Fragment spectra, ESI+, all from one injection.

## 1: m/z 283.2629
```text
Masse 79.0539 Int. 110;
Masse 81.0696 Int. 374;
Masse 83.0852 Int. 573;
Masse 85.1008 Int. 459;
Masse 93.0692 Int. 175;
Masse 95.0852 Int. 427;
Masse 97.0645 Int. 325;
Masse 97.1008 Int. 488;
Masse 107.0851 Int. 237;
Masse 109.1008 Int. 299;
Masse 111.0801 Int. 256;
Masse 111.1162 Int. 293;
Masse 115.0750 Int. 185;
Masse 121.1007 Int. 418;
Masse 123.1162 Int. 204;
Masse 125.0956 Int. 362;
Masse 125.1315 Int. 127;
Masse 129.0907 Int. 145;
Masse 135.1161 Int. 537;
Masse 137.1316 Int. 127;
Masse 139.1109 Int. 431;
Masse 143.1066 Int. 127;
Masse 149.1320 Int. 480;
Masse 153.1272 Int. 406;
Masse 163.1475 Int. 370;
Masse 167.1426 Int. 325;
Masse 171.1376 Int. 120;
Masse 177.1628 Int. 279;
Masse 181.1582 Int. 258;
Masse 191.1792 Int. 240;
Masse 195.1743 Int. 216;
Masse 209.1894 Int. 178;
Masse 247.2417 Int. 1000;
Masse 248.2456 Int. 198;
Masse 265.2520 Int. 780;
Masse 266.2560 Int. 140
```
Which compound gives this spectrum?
Main product ions: 265.2520 C18H33O+, 247.2417 C18H31+. The ion is C18H35O2+. (p = 1.00). RT = 294 s

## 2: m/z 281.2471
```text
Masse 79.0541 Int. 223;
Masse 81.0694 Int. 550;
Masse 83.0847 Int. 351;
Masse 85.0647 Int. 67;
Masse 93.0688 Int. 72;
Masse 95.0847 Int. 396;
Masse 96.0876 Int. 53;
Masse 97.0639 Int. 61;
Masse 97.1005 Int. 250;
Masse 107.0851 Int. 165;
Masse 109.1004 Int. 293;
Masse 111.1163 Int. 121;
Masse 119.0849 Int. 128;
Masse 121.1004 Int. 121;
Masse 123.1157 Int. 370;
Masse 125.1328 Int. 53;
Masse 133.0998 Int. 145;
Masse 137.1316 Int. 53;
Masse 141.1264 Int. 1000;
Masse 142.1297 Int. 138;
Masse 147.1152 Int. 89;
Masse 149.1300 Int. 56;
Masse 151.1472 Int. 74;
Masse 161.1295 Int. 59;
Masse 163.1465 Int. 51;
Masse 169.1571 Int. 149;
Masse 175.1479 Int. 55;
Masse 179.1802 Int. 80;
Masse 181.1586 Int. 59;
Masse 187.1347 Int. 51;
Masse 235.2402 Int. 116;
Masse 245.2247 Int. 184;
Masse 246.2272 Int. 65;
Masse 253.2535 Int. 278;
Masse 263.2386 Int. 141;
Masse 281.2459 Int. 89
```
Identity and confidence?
Fragments: 141.1264 C9H17O+, 81.0694 C6H9+. The ion is C18H33O2+. (p = 1.00). RT = 305 s

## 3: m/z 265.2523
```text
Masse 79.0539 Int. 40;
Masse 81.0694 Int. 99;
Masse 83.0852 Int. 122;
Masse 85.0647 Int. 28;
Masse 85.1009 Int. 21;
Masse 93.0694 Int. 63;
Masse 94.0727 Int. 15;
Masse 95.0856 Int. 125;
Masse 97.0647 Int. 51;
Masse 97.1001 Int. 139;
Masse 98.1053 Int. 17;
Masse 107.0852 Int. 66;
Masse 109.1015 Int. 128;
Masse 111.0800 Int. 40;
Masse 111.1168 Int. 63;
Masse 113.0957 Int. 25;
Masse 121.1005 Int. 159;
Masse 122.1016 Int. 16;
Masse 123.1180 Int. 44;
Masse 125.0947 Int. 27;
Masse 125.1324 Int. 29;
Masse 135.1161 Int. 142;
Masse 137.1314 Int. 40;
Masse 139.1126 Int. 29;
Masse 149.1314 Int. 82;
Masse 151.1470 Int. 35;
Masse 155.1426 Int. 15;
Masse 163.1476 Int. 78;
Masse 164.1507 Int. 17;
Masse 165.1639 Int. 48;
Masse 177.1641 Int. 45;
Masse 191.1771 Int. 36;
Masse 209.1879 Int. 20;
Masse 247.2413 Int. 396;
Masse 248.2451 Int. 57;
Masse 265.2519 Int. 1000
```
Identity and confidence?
Fragment formulas: 247.2413 C18H31+, 121.1005 C9H13+. The ion is C18H33O+. (p = 1.00). RT = 294 s

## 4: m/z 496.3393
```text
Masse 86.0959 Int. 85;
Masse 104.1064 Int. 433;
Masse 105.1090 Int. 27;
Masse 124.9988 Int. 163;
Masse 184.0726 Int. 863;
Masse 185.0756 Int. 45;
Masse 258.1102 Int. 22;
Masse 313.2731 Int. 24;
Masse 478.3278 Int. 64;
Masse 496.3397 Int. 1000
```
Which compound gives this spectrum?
Fragments: 184.0726 C5H15NO4P+, 124.9988 C2H6O4P+, 104.1064 C5H14NO+, 86.0959 C5H12N+. Lipid: LPC 16:0 (C24H50NO7P, [M+H]+). RT = 259 s

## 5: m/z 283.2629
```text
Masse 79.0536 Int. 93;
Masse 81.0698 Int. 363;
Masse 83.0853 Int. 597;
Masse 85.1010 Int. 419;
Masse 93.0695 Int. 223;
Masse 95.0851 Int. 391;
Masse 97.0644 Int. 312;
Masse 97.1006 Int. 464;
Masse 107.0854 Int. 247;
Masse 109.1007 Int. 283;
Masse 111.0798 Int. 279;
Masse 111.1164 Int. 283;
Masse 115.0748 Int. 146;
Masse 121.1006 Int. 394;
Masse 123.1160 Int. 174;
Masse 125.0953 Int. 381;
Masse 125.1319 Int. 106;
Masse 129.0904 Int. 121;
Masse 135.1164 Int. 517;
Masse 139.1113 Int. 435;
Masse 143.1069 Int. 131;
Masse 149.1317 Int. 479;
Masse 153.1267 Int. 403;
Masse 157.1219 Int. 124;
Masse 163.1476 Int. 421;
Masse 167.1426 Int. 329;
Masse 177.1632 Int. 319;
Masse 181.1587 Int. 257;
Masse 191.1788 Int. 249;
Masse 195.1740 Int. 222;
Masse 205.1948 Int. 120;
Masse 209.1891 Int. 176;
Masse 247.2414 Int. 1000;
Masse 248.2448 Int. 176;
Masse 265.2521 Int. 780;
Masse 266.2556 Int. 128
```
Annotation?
Assigned ions: 265.2521 C18H33O+, 247.2414 C18H31+, 135.1164 C10H15+, 83.0853 C6H11+. The ion is C18H35O2+. (p = 1.00). RT = 293 s

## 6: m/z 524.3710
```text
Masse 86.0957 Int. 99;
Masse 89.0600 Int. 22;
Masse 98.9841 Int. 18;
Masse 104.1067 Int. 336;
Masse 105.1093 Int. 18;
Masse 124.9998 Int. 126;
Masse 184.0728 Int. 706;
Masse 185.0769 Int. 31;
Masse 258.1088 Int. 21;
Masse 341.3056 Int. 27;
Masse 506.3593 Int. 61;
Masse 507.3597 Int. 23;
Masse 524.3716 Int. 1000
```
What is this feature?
Fragments: 184.0728 C5H15NO4P+, 124.9998 C2H6O4P+, 104.1067 C5H14NO+. LPC 18:0, C26H54NO7P, [M+H]+; lysophosphatidylcholine by its class-specific fragments. RT = 299 s

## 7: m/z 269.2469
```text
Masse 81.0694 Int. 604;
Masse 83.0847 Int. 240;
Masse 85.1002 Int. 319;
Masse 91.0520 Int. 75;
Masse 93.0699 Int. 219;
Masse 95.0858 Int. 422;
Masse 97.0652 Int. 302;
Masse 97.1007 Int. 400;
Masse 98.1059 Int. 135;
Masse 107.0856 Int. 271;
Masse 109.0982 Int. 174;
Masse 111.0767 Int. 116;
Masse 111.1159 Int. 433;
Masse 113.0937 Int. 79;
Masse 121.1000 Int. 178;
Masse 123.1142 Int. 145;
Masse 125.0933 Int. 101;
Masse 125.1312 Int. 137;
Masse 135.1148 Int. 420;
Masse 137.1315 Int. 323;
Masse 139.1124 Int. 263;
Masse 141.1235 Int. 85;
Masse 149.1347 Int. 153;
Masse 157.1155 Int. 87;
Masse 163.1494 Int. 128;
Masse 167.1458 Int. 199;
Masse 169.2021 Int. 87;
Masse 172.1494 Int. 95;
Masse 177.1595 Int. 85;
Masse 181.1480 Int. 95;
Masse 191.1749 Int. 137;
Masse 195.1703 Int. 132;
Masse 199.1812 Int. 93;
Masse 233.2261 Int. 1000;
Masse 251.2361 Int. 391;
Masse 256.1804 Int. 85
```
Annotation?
Assigned ions: 233.2261 C17H29+, 111.1159 C8H15+, 95.0858 C7H11+, 81.0694 C6H9+. The ion is C17H33O2+. (p = 1.00). RT = 272 s

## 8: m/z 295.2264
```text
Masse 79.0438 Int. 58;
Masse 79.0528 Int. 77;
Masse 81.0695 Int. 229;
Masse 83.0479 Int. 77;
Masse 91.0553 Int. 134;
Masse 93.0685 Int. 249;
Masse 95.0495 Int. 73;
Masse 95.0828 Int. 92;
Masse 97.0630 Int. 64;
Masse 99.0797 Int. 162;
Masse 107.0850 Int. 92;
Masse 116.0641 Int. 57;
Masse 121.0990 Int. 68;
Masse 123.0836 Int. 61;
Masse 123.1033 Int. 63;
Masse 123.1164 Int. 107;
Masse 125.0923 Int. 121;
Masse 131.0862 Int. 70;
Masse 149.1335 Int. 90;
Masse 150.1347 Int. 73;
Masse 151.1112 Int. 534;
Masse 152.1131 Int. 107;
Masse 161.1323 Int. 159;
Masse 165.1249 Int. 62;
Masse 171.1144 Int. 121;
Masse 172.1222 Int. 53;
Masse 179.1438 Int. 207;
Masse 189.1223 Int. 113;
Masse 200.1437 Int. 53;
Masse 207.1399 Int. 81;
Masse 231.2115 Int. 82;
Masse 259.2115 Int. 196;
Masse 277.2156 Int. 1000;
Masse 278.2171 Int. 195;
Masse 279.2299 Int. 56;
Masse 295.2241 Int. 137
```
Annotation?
Main product ions: 277.2156 C18H29O2+, 151.1112 C10H15O+, 81.0695 C6H9+. The ion is C18H31O3+. (p = 1.00). RT = 269 s

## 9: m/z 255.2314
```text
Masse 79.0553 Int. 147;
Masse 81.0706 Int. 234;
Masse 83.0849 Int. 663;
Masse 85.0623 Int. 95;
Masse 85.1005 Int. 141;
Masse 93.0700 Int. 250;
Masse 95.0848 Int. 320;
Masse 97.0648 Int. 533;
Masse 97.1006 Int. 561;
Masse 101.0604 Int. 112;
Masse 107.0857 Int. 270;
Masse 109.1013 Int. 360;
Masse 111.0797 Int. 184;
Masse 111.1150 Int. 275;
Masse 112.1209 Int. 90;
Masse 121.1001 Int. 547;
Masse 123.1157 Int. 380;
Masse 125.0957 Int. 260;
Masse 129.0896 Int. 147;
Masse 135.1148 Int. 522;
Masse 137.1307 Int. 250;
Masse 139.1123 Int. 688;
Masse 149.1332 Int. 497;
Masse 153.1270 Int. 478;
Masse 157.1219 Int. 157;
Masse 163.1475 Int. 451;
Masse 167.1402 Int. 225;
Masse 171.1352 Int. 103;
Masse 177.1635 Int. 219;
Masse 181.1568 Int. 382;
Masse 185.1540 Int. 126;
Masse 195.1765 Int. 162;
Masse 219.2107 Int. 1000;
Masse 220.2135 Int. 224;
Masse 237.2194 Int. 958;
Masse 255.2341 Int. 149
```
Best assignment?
Peaks explained: 237.2194 C16H29O+, 219.2107 C16H27+, 121.1001 C9H13+, 97.1006 C7H13+, 97.0648 C6H9O+, 83.0849 C6H11+. The ion is C16H31O2+. (p = 1.00). RT = 251 s

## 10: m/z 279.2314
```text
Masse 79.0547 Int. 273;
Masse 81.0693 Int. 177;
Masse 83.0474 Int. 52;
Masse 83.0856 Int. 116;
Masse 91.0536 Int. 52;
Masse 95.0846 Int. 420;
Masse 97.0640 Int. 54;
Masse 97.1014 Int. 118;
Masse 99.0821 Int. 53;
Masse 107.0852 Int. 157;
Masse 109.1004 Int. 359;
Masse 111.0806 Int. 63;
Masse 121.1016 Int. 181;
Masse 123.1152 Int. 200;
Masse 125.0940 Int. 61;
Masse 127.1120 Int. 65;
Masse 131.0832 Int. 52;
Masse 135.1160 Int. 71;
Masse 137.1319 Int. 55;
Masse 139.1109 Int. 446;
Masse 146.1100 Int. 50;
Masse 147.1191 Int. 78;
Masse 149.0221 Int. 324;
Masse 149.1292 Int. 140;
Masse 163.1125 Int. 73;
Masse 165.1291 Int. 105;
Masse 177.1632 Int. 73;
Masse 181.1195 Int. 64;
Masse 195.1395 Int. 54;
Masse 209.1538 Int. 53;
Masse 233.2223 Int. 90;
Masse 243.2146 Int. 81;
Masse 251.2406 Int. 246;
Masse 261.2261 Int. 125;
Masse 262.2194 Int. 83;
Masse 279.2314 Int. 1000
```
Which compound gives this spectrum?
Peaks explained: 139.1109 C9H15O+, 121.1016 C9H13+, 109.1004 C8H13+, 95.0846 C7H11+, 81.0693 C6H9+, 79.0547 C6H7+. The ion is C18H31O2+. (p = 1.00). RT = 284 s

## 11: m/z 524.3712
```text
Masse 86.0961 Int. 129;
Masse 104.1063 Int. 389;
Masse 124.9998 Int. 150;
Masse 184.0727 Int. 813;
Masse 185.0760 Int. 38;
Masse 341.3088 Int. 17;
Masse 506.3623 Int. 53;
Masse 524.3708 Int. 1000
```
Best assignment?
Fragments: 184.0727 C5H15NO4P+, 124.9998 C2H6O4P+, 104.1063 C5H14NO+. Fragments are those of a lysophosphatidylcholine. Mass fits LPC 18:0, C26H54NO7P, as [M+H]+. Branching and the place of the chain on the backbone are not determined. RT = 298 s

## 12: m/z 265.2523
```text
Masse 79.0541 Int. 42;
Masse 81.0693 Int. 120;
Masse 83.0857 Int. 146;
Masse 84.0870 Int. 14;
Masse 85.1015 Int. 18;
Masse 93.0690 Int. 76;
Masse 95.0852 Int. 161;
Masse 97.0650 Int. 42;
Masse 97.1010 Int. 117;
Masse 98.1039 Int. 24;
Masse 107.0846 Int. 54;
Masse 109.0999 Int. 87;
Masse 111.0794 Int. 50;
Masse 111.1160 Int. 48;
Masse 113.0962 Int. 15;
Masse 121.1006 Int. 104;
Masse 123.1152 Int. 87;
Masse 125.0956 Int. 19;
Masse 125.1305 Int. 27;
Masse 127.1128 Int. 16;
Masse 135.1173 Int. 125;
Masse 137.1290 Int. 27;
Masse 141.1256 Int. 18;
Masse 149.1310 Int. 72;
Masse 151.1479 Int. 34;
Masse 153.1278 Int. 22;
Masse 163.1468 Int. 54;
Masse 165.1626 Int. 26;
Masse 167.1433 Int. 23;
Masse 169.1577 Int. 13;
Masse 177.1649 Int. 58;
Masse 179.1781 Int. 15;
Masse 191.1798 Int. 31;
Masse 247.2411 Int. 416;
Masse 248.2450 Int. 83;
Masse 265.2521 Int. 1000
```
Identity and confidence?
Peaks explained: 247.2411 C18H31+, 135.1173 C10H15+, 95.0852 C7H11+, 83.0857 C6H11+. The ion is C18H33O+. (p = 1.00). RT = 293 s

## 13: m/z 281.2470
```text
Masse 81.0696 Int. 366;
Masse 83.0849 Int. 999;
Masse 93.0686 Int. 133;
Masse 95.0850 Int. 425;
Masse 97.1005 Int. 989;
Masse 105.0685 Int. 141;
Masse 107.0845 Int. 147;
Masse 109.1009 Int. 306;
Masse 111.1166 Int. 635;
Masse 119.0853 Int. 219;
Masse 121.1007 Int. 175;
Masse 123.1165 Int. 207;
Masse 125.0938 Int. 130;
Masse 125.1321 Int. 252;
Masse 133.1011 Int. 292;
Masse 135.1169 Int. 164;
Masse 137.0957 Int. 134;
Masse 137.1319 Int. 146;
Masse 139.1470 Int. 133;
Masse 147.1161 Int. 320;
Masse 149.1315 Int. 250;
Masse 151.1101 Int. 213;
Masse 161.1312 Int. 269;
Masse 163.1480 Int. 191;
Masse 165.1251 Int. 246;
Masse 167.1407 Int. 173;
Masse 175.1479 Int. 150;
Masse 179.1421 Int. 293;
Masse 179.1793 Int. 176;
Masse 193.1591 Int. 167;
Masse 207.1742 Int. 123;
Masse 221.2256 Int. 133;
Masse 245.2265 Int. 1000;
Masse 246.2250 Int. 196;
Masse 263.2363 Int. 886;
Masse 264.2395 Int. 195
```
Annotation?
Assigned ions: 245.2265 C18H29+, 83.0849 C6H11+. The ion is C18H33O2+. (p = 1.00). RT = 270 s

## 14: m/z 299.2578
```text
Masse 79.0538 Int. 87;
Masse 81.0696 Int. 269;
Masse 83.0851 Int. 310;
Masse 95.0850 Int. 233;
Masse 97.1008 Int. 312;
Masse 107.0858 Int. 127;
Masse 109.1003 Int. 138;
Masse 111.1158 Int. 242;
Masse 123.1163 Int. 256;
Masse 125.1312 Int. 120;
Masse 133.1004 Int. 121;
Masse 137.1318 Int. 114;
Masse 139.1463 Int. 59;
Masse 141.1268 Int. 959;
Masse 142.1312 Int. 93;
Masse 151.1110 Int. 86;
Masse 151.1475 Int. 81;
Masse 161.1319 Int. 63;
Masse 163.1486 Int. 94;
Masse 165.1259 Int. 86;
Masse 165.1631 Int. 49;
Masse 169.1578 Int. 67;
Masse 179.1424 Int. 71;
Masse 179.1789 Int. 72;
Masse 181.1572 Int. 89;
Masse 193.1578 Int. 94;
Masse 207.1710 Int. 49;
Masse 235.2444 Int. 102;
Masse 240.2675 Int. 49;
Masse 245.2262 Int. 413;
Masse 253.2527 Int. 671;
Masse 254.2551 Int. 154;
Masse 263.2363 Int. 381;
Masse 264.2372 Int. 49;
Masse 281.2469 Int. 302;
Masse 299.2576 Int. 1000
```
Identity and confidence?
Assigned ions: 263.2363 C18H31O+, 253.2527 C17H33O+, 245.2262 C18H29+, 141.1268 C9H17O+. The ion is C18H35O3+. (p = 1.00). RT = 302 s

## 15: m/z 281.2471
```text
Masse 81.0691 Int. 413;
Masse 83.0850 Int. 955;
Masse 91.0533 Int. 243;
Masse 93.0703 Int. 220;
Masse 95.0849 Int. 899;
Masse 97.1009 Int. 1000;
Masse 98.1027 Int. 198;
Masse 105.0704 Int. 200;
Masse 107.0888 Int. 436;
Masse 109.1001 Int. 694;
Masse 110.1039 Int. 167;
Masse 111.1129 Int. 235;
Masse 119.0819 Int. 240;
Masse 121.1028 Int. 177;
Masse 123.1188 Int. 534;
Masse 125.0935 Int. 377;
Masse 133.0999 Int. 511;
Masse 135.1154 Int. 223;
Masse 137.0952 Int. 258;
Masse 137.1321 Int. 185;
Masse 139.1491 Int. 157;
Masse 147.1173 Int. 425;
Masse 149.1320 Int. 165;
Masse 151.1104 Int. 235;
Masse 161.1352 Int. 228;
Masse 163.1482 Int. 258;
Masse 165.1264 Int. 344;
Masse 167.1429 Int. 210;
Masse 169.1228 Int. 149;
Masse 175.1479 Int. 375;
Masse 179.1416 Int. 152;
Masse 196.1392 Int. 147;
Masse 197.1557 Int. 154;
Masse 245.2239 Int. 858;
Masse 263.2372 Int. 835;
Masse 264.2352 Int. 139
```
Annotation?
Fragment formulas: 97.1009 C7H13+, 95.0849 C7H11+, 83.0850 C6H11+. The ion is C18H33O2+. (p = 1.00). RT = 268 s

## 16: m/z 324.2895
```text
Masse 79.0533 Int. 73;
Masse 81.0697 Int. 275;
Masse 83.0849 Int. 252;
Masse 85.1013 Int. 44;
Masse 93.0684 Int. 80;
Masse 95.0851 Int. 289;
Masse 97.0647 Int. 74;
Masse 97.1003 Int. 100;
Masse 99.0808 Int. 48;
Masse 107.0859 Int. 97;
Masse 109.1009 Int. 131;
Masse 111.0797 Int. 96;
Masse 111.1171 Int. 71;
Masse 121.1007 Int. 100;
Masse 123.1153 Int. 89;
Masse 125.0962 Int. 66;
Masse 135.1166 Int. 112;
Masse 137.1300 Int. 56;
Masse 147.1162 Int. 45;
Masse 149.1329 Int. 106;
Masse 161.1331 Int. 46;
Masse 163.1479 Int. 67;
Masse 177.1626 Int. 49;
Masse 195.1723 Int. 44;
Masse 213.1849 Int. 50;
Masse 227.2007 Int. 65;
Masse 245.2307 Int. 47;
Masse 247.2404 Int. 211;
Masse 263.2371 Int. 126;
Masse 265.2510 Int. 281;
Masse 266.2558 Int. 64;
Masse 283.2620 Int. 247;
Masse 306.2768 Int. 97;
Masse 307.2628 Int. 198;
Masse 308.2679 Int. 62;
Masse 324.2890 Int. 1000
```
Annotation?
Fragments: 265.2510 C18H33O+, 95.0851 C7H11+. The ion is C20H38NO2+. (p = 0.99). RT = 293 s

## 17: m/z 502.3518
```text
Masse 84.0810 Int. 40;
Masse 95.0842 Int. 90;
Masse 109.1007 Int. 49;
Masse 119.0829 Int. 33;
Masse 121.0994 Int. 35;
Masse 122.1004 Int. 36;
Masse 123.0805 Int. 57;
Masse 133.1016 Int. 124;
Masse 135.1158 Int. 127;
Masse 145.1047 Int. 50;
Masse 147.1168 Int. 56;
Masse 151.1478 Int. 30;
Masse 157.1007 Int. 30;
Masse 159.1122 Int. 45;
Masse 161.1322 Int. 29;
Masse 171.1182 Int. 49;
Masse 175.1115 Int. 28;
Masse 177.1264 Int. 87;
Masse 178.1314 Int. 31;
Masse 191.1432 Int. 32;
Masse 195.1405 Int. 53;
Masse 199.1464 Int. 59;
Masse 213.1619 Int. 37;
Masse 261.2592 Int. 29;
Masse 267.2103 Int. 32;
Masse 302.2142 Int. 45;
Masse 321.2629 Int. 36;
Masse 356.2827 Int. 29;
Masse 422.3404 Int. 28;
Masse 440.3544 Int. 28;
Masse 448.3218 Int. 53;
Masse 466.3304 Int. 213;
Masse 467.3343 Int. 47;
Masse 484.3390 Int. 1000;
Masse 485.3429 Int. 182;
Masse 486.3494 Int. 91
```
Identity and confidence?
Fragments: 484.3390 C30H46NO4+, 466.3304 C30H44NO3+. The ion is C30H48NO5+. (p = 0.98). RT = 307 s

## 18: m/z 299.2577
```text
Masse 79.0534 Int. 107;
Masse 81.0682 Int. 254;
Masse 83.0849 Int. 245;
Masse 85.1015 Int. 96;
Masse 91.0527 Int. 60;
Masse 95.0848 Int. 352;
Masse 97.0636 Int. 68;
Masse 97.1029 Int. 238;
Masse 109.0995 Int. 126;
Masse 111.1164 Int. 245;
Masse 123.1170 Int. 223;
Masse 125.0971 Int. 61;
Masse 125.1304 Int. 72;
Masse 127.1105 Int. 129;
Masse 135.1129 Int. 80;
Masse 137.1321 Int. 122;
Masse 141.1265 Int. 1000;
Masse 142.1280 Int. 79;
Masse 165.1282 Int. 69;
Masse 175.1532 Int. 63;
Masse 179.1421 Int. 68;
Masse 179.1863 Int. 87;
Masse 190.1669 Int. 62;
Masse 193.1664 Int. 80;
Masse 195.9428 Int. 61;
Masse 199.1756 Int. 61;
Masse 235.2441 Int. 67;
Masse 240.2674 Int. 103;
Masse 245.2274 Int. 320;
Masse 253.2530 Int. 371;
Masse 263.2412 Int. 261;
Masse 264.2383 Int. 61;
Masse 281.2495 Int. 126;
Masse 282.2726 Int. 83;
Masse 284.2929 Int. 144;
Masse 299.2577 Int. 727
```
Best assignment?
The ion is C18H35O3+. (p = 1.00). RT = 302 s.
Candidates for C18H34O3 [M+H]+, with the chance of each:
FA 18:1+1O, CCCCCCCCC1OC1CCCCCCCC(=O)O, p=0.07
10-Oxooctadecanoic acid, CCCCCCCCC(=O)CCCCCCCCC(=O)O, p=0.05
none of these, p=0.88

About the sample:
Organism: Homo sapiens
Mass spectrometer: maXis
Extract: 90% ethanol
Material: feces (swab extract)
Method: RP C18 LC-MS/MS positive, maXis qTOF
Study: AMG 500 antibiotics 09222016
